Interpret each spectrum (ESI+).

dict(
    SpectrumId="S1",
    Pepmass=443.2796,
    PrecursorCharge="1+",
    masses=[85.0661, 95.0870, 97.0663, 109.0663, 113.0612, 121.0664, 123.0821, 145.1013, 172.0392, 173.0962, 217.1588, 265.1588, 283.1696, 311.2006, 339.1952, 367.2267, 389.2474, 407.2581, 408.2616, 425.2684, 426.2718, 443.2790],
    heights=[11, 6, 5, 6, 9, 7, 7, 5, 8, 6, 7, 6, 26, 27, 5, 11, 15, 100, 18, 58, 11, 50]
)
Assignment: Peaks explained: 425.2684 C27H37O4+, 407.2581 C27H35O3+. The ion is C27H39O5+. Elutes at 296 s.

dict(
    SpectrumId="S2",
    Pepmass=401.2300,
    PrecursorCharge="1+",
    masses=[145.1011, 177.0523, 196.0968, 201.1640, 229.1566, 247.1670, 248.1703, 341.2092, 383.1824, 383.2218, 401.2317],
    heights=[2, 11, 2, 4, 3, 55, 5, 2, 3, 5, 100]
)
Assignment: C22H34NaO5+; most likely C22H34O5 as [M+Na]+. No structure assigned. Likely class: Prenol lipids. Elutes at 296 s.
Structure candidates for C22H34O5 [M+Na]+, most likely first: 0.09 Tricycloalternarene 7b, COC1CCC2=C(CC3C(C(C)CCC(O)C(C)(C)O)=CCC3(C)O2)C1=O | 0.07 Tricycloalternarene 7a, COC1CCC(=O)C2=C1OC1(C)CC=C(C(C)CCC(O)C(C)(C)O)C1C2 | 0.84 not listed

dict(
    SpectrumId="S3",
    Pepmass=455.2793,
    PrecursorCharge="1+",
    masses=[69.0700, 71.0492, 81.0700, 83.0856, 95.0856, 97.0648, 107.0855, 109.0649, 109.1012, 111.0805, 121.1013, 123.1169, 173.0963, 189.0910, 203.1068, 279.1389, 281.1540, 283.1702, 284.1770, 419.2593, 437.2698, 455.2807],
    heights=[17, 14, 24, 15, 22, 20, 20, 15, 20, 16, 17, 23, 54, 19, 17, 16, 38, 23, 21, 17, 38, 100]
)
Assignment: Fragments: 437.2698 C28H37O4+, 281.1540 C19H21O2+, 173.0963 C12H13O+, 81.0700 C6H9+. The ion is C28H39O5+. Elutes at 297 s.

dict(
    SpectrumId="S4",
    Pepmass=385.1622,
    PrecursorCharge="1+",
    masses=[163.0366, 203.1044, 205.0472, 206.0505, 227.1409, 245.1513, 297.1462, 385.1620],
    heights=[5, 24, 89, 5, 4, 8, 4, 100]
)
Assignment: C20H26NaO6+; most likely C20H26O6 as [M+Na]+. No structure assigned. Elutes at 297 s.

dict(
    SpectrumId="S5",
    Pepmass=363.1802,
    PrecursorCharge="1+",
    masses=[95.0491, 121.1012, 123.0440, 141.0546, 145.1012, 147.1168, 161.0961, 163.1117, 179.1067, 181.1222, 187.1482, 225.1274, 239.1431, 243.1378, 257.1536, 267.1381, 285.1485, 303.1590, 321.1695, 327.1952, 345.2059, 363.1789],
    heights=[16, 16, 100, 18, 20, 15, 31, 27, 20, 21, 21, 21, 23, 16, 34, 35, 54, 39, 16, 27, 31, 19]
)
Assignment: C20H27O6+; most likely C20H26O6 as [M+H]+. No structure assigned. Elutes at 297 s.

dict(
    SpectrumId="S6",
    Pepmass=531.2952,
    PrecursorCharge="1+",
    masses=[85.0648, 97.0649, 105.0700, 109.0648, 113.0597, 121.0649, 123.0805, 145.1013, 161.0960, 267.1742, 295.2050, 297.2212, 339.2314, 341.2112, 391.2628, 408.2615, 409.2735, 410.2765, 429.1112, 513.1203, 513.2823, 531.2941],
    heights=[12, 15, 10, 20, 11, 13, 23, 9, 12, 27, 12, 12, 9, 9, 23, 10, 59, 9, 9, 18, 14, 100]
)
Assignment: Ion formula probably C30H43O8+. Elutes at 298 s.

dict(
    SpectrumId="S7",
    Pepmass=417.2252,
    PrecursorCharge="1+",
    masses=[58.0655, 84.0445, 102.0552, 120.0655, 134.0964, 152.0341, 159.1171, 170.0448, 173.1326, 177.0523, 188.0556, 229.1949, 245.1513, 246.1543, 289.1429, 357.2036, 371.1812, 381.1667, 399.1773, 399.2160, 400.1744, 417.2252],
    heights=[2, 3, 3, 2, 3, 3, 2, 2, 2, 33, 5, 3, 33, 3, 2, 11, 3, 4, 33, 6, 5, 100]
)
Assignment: C22H34NaO6+; most likely C22H34O6 as [M+Na]+. No structure assigned. Elutes at 299 s.

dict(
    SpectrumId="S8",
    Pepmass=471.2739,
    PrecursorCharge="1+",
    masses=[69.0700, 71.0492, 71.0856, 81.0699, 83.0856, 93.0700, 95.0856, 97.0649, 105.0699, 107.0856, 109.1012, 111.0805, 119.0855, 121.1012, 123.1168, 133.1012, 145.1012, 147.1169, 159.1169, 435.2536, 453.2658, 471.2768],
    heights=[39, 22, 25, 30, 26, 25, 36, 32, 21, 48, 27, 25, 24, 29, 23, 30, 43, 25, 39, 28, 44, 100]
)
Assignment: Fragments: 159.1169 C12H15+, 145.1012 C11H13+, 107.0856 C8H11+, 97.0649 C6H9O+, 95.0856 C7H11+, 69.0700 C5H9+. The ion is C28H39O6+. Elutes at 301 s.

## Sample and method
Source: Alternaria
Instrument: Q Exactive
This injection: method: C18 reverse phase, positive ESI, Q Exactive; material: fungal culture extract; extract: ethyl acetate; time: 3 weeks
Study: Chemical and Genetic Fungal Diversity
Repository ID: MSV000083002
